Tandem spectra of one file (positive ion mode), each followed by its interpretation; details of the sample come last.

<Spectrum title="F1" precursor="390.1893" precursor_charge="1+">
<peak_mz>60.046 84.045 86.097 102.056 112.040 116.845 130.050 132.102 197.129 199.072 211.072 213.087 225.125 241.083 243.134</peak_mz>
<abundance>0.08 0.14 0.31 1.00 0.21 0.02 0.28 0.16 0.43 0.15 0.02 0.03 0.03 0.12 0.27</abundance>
<assignment>"" "C4H6NO+" "C5H12N+" "C4H8NO2+" "C5H6NO2+" "" "C5H8NO3+" "C6H14NO2+" "C10H17N2O2+ (loss of C6H11NO6)" "C8H11N2O4+ (loss of C8H17NO4)" "" "" "" "C10H13N2O5+ (loss of C6H15NO3)" "C11H19N2O4+ (loss of C5H9NO4)"</assignment>
</Spectrum>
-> Likely formula C16H27N3O8 ([M+H]+, ion C16H28N3O8+). It comes off at 12.5 min.

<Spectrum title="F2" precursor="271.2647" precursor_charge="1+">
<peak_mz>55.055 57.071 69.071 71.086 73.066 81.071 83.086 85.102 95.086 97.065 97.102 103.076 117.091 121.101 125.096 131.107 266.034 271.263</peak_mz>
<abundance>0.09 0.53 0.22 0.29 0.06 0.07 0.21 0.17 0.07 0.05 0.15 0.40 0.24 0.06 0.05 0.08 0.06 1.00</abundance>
<assignment>"C4H7+" "C4H9+" "C5H9+" "C5H11+" "C4H9O+ (loss of C13H26O)" "C6H9+ (loss of C11H26O2)" "C6H11+ (loss of C11H24O2)" "C6H13+ (loss of C11H22O2)" "C7H11+ (loss of C10H24O2)" "C6H9O+ (loss of C11H26O)" "C7H13+ (loss of C10H22O2)" "C5H11O2+ (loss of C12H24)" "C6H13O2+ (loss of C11H22)" "C9H13+ (loss of C8H22O2)" "C8H13O+ (loss of C9H22O)" "C7H15O2+ (loss of C10H20)" "" "C17H35O2+ (precursor)"</assignment>
</Spectrum>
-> Likely formula C17H34O2 ([M+H]+, ion C17H35O2+). It comes off at 12.5 min.
Ranked candidates for C17H34O2 [M+H]+: Methyl hexadecanoate, CCCCCCCCCCCCCCCC(=O)OC 0.38; something else 0.62

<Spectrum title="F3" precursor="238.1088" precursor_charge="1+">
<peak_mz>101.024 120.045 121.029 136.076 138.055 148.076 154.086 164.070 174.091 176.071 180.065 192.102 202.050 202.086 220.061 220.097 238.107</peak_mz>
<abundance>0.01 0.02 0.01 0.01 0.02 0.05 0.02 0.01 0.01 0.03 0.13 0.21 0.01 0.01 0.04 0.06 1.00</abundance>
<assignment>"C4H5O3+ (loss of C8H11NO)" "C7H6NO+ (loss of C5H10O3)" "C7H5O2+ (loss of C5H11NO2)" "C8H10NO+ (loss of C4H6O3)" "C7H8NO2+ (loss of C5H8O2)" "C9H10NO+ (loss of C3H6O3)" "C8H12NO2+ (loss of C4H4O2)" "C9H10NO2+ (loss of C3H6O2)" "C11H12NO+ (loss of CH2O2 + H2O)" "C10H10NO2+ (loss of C2H6O2)" "C9H10NO3+ (loss of C3H6O)" "C11H14NO2+ (loss of CH2O2)" "" "" "" "C12H14NO3+ (loss of H2O)" "C12H16NO4+ (precursor)"</assignment>
</Spectrum>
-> The ion is C12H16NO4+. It comes off at 12.5 min.

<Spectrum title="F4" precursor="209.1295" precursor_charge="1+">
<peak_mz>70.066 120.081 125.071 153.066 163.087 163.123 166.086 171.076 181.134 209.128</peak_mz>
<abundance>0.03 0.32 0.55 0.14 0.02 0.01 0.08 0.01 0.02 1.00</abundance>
<assignment>"C4H8N+ (loss of C7H9NO2)" "C8H10N+ (loss of C3H7NO2)" "C6H9N2O+ (loss of C5H8O)" "C7H9N2O2+ (loss of C4H8)" "" "" "C9H12NO2+ (loss of C2H5N)" "" "" "C11H17N2O2+ (precursor)"</assignment>
</Spectrum>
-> The ion is C11H17N2O2+. It comes off at 12.5 min.

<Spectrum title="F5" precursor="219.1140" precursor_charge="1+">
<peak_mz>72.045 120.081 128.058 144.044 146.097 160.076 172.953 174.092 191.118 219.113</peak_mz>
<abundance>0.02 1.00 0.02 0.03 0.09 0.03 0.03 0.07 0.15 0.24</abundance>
<assignment>"" "C8H10N+ (loss of C4H5NO2)" "" "" "C10H12N+ (loss of C2H3NO2)" "" "" "C11H12NO+ (loss of CH3NO)" "C11H15N2O+ (loss of CO)" "C12H15N2O2+ (precursor)"</assignment>
</Spectrum>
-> The ion is C12H15N2O2+. It comes off at 12.5 min.
Ranked candidates for C12H14N2O2 [M+H]+: Cyclo(L-Phe-Ala), CC1NC(=O)C(Cc2ccccc2)NC1=O 0.46; something else 0.54

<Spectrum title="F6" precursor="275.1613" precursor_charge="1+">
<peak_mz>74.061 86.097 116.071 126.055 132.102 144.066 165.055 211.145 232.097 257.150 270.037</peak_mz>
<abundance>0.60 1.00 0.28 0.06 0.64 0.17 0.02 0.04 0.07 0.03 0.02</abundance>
<assignment>"C3H8NO+" "C5H12N+ (loss of C7H11NO5)" "C5H10NO2+ (loss of C7H13NO3)" "C6H8NO2+ (loss of C6H15NO3)" "C6H14NO2+ (loss of C6H9NO3)" "C6H10NO3+ (loss of C6H13NO2)" "" "" "" "" ""</assignment>
</Spectrum>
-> Likely formula C12H22N2O5 ([M+H]+, ion C12H23N2O5+). Class: Carboxylic acids and derivatives. It comes off at 12.5 min.

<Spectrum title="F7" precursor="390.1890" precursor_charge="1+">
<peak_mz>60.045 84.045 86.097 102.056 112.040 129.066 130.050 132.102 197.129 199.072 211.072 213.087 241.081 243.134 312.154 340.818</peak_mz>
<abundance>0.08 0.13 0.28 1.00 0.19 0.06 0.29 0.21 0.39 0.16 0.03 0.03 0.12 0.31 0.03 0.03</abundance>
<assignment>"C2H6NO+" "C4H6NO+" "C5H12N+" "C4H8NO2+" "C5H6NO2+" "C5H9N2O2+" "C5H8NO3+" "C6H14NO2+" "C10H17N2O2+ (loss of C6H11NO6)" "C8H11N2O4+ (loss of C8H17NO4)" "" "" "C10H13N2O5+ (loss of C6H15NO3)" "C11H19N2O4+ (loss of C5H9NO4)" "" ""</assignment>
</Spectrum>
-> Likely formula C16H27N3O8 ([M+H]+, ion C16H28N3O8+). It comes off at 12.5 min.

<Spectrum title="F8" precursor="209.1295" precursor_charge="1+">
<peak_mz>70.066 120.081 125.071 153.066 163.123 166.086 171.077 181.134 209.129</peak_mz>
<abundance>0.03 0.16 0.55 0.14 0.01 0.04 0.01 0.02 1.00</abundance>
<assignment>"C4H8N+ (loss of C7H9NO2)" "C8H10N+ (loss of C3H7NO2)" "C6H9N2O+ (loss of C5H8O)" "C7H9N2O2+ (loss of C4H8)" "" "C9H12NO2+ (loss of C2H5N)" "" "" "C11H17N2O2+ (precursor)"</assignment>
</Spectrum>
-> The ion is C11H17N2O2+. It comes off at 12.6 min.

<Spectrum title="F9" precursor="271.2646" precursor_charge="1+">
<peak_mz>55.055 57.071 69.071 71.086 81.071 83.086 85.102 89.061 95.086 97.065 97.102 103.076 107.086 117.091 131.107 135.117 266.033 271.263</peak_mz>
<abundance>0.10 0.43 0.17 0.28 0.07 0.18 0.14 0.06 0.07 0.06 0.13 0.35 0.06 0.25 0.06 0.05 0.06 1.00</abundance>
<assignment>"C4H7+" "C4H9+" "C5H9+" "C5H11+" "C6H9+ (loss of C11H26O2)" "C6H11+ (loss of C11H24O2)" "C6H13+ (loss of C11H22O2)" "" "C7H11+ (loss of C10H24O2)" "C6H9O+ (loss of C11H26O)" "C7H13+ (loss of C10H22O2)" "C5H11O2+ (loss of C12H24)" "C8H11+ (loss of C9H24O2)" "C6H13O2+ (loss of C11H22)" "C7H15O2+ (loss of C10H20)" "C10H15+ (loss of C7H20O2)" "" "C17H35O2+ (precursor)"</assignment>
</Spectrum>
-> Likely formula C17H34O2 ([M+H]+, ion C17H35O2+). It comes off at 12.6 min.
Ranked candidates for C17H34O2 [M+H]+: Methyl hexadecanoate, CCCCCCCCCCCCCCCC(=O)OC 0.38; something else 0.62

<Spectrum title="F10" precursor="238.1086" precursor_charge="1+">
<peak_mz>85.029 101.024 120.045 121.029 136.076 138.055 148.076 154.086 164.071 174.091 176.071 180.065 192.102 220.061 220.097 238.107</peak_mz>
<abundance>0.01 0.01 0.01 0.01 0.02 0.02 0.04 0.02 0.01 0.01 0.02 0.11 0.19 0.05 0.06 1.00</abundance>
<assignment>"C4H5O2+ (loss of C8H11NO2)" "C4H5O3+ (loss of C8H11NO)" "C7H6NO+ (loss of C5H10O3)" "C7H5O2+ (loss of C5H11NO2)" "C8H10NO+ (loss of C4H6O3)" "C7H8NO2+ (loss of C5H8O2)" "C9H10NO+ (loss of C3H6O3)" "C8H12NO2+ (loss of C4H4O2)" "C9H10NO2+ (loss of C3H6O2)" "C11H12NO+ (loss of CH2O2 + H2O)" "C10H10NO2+ (loss of C2H6O2)" "C9H10NO3+ (loss of C3H6O)" "C11H14NO2+ (loss of CH2O2)" "" "C12H14NO3+ (loss of H2O)" "C12H16NO4+ (precursor)"</assignment>
</Spectrum>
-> The ion is C12H16NO4+. It comes off at 12.6 min.

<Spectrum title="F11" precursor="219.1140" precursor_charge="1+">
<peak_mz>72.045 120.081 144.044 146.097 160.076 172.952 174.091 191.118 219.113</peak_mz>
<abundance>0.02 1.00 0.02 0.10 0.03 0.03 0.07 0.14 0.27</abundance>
<assignment>"" "C8H10N+ (loss of C4H5NO2)" "" "C10H12N+ (loss of C2H3NO2)" "" "" "C11H12NO+ (loss of CH3NO)" "C11H15N2O+ (loss of CO)" "C12H15N2O2+ (precursor)"</assignment>
</Spectrum>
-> The ion is C12H15N2O2+. Class: Carboxylic acids and derivatives. It comes off at 12.6 min.
Ranked candidates for C12H14N2O2 [M+H]+: Cyclo(L-Phe-Ala), CC1NC(=O)C(Cc2ccccc2)NC1=O 0.46; something else 0.54

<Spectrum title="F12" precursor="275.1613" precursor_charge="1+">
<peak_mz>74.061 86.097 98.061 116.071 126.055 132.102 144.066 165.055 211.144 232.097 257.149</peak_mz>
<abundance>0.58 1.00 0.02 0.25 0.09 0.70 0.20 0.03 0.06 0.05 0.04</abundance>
<assignment>"C3H8NO+" "C5H12N+ (loss of C7H11NO5)" "" "C5H10NO2+ (loss of C7H13NO3)" "C6H8NO2+ (loss of C6H15NO3)" "C6H14NO2+ (loss of C6H9NO3)" "C6H10NO3+ (loss of C6H13NO2)" "" "C11H19N2O2+ (loss of CH2O2 + H2O)" "" ""</assignment>
</Spectrum>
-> Likely formula C12H22N2O5 ([M+H]+, ion C12H23N2O5+). It comes off at 12.6 min.

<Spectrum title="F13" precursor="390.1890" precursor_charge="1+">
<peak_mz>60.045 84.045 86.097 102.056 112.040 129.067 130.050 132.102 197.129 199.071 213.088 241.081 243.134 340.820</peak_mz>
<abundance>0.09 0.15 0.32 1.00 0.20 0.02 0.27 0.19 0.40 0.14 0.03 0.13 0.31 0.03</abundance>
<assignment>"C2H6NO+" "C4H6NO+" "C5H12N+" "C4H8NO2+" "C5H6NO2+" "" "C5H8NO3+" "C6H14NO2+" "C10H17N2O2+ (loss of C6H11NO6)" "C8H11N2O4+ (loss of C8H17NO4)" "" "C10H13N2O5+ (loss of C6H15NO3)" "C11H19N2O4+ (loss of C5H9NO4)" ""</assignment>
</Spectrum>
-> Likely formula C16H27N3O8 ([M+H]+, ion C16H28N3O8+). It comes off at 12.6 min.

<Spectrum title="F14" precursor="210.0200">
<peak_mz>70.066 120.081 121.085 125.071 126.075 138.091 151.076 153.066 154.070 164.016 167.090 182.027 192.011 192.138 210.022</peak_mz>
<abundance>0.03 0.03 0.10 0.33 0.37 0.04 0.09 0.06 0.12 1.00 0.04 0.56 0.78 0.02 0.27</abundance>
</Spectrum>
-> No confident match or formula. It comes off at 12.6 min.

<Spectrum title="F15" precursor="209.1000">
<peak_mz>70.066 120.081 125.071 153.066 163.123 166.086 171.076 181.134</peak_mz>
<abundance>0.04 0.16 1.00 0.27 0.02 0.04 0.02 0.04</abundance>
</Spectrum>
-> Not annotated. It comes off at 12.6 min.

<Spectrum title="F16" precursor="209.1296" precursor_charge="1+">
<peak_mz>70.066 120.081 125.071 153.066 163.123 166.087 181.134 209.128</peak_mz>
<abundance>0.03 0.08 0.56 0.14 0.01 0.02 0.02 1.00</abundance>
<assignment>"C4H8N+ (loss of C7H9NO2)" "C8H10N+ (loss of C3H7NO2)" "C6H9N2O+ (loss of C5H8O)" "C7H9N2O2+ (loss of C4H8)" "" "C9H12NO2+ (loss of C2H5N)" "" "C11H17N2O2+ (precursor)"</assignment>
</Spectrum>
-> The ion is C11H17N2O2+. It comes off at 12.6 min.

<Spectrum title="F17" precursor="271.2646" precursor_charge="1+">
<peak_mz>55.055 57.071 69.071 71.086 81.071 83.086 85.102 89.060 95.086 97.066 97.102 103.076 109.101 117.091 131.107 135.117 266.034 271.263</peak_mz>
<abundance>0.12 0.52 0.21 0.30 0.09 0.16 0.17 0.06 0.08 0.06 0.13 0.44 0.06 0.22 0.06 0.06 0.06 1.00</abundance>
<assignment>"C4H7+" "C4H9+" "C5H9+" "C5H11+" "C6H9+ (loss of C11H26O2)" "C6H11+ (loss of C11H24O2)" "C6H13+ (loss of C11H22O2)" "" "C7H11+ (loss of C10H24O2)" "C6H9O+ (loss of C11H26O)" "C7H13+ (loss of C10H22O2)" "C5H11O2+ (loss of C12H24)" "C8H13+ (loss of C9H22O2)" "C6H13O2+ (loss of C11H22)" "C7H15O2+ (loss of C10H20)" "C10H15+ (loss of C7H20O2)" "" "C17H35O2+ (precursor)"</assignment>
</Spectrum>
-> Likely formula C17H34O2 ([M+H]+, ion C17H35O2+). It comes off at 12.6 min.
Ranked candidates for C17H34O2 [M+H]+: Methyl hexadecanoate, CCCCCCCCCCCCCCCC(=O)OC 0.38; something else 0.62

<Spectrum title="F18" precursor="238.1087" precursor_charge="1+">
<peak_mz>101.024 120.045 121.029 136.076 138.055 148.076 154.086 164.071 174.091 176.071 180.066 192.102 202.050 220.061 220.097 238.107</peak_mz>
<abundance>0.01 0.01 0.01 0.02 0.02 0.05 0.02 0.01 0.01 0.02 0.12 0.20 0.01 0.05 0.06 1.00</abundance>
<assignment>"C4H5O3+ (loss of C8H11NO)" "C7H6NO+ (loss of C5H10O3)" "C7H5O2+ (loss of C5H11NO2)" "C8H10NO+ (loss of C4H6O3)" "C7H8NO2+ (loss of C5H8O2)" "C9H10NO+ (loss of C3H6O3)" "C8H12NO2+ (loss of C4H4O2)" "C9H10NO2+ (loss of C3H6O2)" "C11H12NO+ (loss of CH2O2 + H2O)" "C10H10NO2+ (loss of C2H6O2)" "C9H10NO3+ (loss of C3H6O)" "C11H14NO2+ (loss of CH2O2)" "" "" "C12H14NO3+ (loss of H2O)" "C12H16NO4+ (precursor)"</assignment>
</Spectrum>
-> The ion is C12H16NO4+. It comes off at 12.6 min.

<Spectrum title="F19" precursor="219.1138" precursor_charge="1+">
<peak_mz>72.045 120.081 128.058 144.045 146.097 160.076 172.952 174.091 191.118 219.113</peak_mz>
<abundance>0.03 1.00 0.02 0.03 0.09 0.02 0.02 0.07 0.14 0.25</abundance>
<assignment>"" "C8H10N+ (loss of C4H5NO2)" "" "" "C10H12N+ (loss of C2H3NO2)" "" "" "C11H12NO+ (loss of CH3NO)" "C11H15N2O+ (loss of CO)" "C12H15N2O2+ (precursor)"</assignment>
</Spectrum>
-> The ion is C12H15N2O2+. It comes off at 12.6 min.
Ranked candidates for C12H14N2O2 [M+H]+: Cyclo(L-Phe-Ala), CC1NC(=O)C(Cc2ccccc2)NC1=O 0.46; something else 0.54

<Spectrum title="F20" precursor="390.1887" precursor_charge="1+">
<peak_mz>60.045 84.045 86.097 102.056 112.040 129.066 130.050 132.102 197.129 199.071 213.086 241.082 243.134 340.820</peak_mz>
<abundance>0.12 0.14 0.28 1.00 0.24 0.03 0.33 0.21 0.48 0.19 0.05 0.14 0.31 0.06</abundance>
<assignment>"C2H6NO+" "C4H6NO+" "C5H12N+" "C4H8NO2+" "C5H6NO2+" "" "C5H8NO3+" "C6H14NO2+" "C10H17N2O2+ (loss of C6H11NO6)" "C8H11N2O4+ (loss of C8H17NO4)" "C9H13N2O4+ (loss of C7H15NO4)" "C10H13N2O5+ (loss of C6H15NO3)" "C11H19N2O4+ (loss of C5H9NO4)" ""</assignment>
</Spectrum>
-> Likely formula C16H27N3O8 ([M+H]+, ion C16H28N3O8+). It comes off at 12.6 min.

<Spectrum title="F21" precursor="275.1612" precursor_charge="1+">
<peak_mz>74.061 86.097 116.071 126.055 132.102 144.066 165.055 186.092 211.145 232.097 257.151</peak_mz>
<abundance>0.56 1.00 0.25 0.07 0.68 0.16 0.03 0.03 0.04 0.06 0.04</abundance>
<assignment>"C3H8NO+" "C5H12N+ (loss of C7H11NO5)" "C5H10NO2+ (loss of C7H13NO3)" "C6H8NO2+ (loss of C6H15NO3)" "C6H14NO2+ (loss of C6H9NO3)" "C6H10NO3+ (loss of C6H13NO2)" "" "" "C11H19N2O2+ (loss of CH2O2 + H2O)" "" "C12H21N2O4+ (loss of H2O)"</assignment>
</Spectrum>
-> Likely formula C12H22N2O5 ([M+H]+, ion C12H23N2O5+). Class: Carboxylic acids and derivatives. It comes off at 12.6 min.

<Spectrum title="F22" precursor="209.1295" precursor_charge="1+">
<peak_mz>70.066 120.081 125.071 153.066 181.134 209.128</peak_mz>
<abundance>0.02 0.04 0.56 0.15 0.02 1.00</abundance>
<assignment>"C4H8N+ (loss of C7H9NO2)" "C8H10N+ (loss of C3H7NO2)" "C6H9N2O+ (loss of C5H8O)" "C7H9N2O2+ (loss of C4H8)" "" "C11H17N2O2+ (precursor)"</assignment>
</Spectrum>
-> The ion is C11H17N2O2+. It comes off at 12.6 min.

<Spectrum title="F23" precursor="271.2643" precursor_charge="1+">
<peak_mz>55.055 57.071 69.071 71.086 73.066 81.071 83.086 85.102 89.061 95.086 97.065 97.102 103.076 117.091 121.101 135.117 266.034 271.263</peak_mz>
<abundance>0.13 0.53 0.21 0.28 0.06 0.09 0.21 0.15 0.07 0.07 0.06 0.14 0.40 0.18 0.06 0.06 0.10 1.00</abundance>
<assignment>"C4H7+" "C4H9+" "C5H9+" "C5H11+" "C4H9O+ (loss of C13H26O)" "C6H9+ (loss of C11H26O2)" "C6H11+ (loss of C11H24O2)" "C6H13+ (loss of C11H22O2)" "" "C7H11+ (loss of C10H24O2)" "C6H9O+ (loss of C11H26O)" "C7H13+ (loss of C10H22O2)" "C5H11O2+ (loss of C12H24)" "C6H13O2+ (loss of C11H22)" "C9H13+ (loss of C8H22O2)" "C10H15+ (loss of C7H20O2)" "" "C17H35O2+ (precursor)"</assignment>
</Spectrum>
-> Likely formula C17H34O2 ([M+H]+, ion C17H35O2+). It comes off at 12.6 min.
Ranked candidates for C17H34O2 [M+H]+: Methyl hexadecanoate, CCCCCCCCCCCCCCCC(=O)OC 0.38; something else 0.62

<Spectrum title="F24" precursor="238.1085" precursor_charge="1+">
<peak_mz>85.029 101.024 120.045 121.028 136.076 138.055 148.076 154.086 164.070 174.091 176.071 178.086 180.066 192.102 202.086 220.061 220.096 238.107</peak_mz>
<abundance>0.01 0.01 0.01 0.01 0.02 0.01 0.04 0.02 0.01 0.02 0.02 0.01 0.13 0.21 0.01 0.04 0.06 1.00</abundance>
<assignment>"" "" "C7H6NO+ (loss of C5H10O3)" "C7H5O2+ (loss of C5H11NO2)" "C8H10NO+ (loss of C4H6O3)" "C7H8NO2+ (loss of C5H8O2)" "C9H10NO+ (loss of C3H6O3)" "C8H12NO2+ (loss of C4H4O2)" "C9H10NO2+ (loss of C3H6O2)" "C11H12NO+ (loss of CH2O2 + H2O)" "C10H10NO2+ (loss of C2H6O2)" "C10H12NO2+ (loss of C2H4O2)" "C9H10NO3+ (loss of C3H6O)" "C11H14NO2+ (loss of CH2O2)" "" "" "C12H14NO3+ (loss of H2O)" "C12H16NO4+ (precursor)"</assignment>
</Spectrum>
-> The ion is C12H16NO4+. It comes off at 12.6 min.

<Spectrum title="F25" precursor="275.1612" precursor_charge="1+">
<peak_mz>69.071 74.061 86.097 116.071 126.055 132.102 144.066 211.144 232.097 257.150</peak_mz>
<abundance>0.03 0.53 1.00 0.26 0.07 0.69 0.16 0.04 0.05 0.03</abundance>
<assignment>"" "C3H8NO+" "C5H12N+ (loss of C7H11NO5)" "C5H10NO2+ (loss of C7H13NO3)" "C6H8NO2+ (loss of C6H15NO3)" "C6H14NO2+ (loss of C6H9NO3)" "C6H10NO3+ (loss of C6H13NO2)" "C11H19N2O2+ (loss of CH2O2 + H2O)" "" ""</assignment>
</Spectrum>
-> Likely formula C12H22N2O5 ([M+H]+, ion C12H23N2O5+). Class: Carboxylic acids and derivatives. It comes off at 12.6 min.

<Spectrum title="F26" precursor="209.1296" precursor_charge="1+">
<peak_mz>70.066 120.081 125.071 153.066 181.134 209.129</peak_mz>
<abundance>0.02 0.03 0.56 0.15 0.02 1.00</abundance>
<assignment>"C4H8N+ (loss of C7H9NO2)" "C8H10N+ (loss of C3H7NO2)" "C6H9N2O+ (loss of C5H8O)" "C7H9N2O2+ (loss of C4H8)" "" "C11H17N2O2+ (precursor)"</assignment>
</Spectrum>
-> The ion is C11H17N2O2+. It comes off at 12.6 min.

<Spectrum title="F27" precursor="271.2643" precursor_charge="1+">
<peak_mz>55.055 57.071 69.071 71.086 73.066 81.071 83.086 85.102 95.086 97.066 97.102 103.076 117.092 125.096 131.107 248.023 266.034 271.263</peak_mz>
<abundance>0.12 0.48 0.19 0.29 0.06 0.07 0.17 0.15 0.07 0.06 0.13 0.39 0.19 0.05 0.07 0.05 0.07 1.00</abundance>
<assignment>"C4H7+" "C4H9+" "C5H9+" "C5H11+" "C4H9O+ (loss of C13H26O)" "C6H9+ (loss of C11H26O2)" "C6H11+ (loss of C11H24O2)" "C6H13+ (loss of C11H22O2)" "C7H11+ (loss of C10H24O2)" "C6H9O+ (loss of C11H26O)" "C7H13+ (loss of C10H22O2)" "C5H11O2+ (loss of C12H24)" "C6H13O2+ (loss of C11H22)" "C8H13O+ (loss of C9H22O)" "C7H15O2+ (loss of C10H20)" "" "" "C17H35O2+ (precursor)"</assignment>
</Spectrum>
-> Likely formula C17H34O2 ([M+H]+, ion C17H35O2+). It comes off at 12.6 min.
Ranked candidates for C17H34O2 [M+H]+: Methyl hexadecanoate, CCCCCCCCCCCCCCCC(=O)OC 0.38; something else 0.62

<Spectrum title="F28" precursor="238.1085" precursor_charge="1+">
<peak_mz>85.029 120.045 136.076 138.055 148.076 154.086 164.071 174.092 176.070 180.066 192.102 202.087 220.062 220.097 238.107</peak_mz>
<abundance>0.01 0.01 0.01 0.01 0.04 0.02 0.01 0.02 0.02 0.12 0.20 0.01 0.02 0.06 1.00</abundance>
<assignment>"C4H5O2+ (loss of C8H11NO2)" "" "C8H10NO+ (loss of C4H6O3)" "" "C9H10NO+ (loss of C3H6O3)" "C8H12NO2+ (loss of C4H4O2)" "C9H10NO2+ (loss of C3H6O2)" "C11H12NO+ (loss of CH2O2 + H2O)" "C10H10NO2+ (loss of C2H6O2)" "C9H10NO3+ (loss of C3H6O)" "C11H14NO2+ (loss of CH2O2)" "" "" "C12H14NO3+ (loss of H2O)" "C12H16NO4+ (precursor)"</assignment>
</Spectrum>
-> The ion is C12H16NO4+. It comes off at 12.6 min.

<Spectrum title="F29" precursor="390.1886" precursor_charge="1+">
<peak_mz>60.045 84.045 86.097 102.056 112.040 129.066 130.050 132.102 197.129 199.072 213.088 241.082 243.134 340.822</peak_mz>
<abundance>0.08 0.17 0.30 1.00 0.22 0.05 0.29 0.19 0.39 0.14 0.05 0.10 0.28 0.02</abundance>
<assignment>"C2H6NO+" "C4H6NO+" "C5H12N+" "C4H8NO2+" "C5H6NO2+" "C5H9N2O2+" "C5H8NO3+" "C6H14NO2+" "C10H17N2O2+ (loss of C6H11NO6)" "C8H11N2O4+ (loss of C8H17NO4)" "C9H13N2O4+ (loss of C7H15NO4)" "C10H13N2O5+ (loss of C6H15NO3)" "C11H19N2O4+ (loss of C5H9NO4)" ""</assignment>
</Spectrum>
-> Likely formula C16H27N3O8 ([M+H]+, ion C16H28N3O8+). It comes off at 12.6 min.

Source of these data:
Organism or sample type: Streptomyces coelicolor
Mass spectrometer: Diones UltiMate 3000
Preparation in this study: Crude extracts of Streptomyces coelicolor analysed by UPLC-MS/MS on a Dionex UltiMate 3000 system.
Data set: Streptomyces data August 2019
Keywords: Streptomyces
Accession: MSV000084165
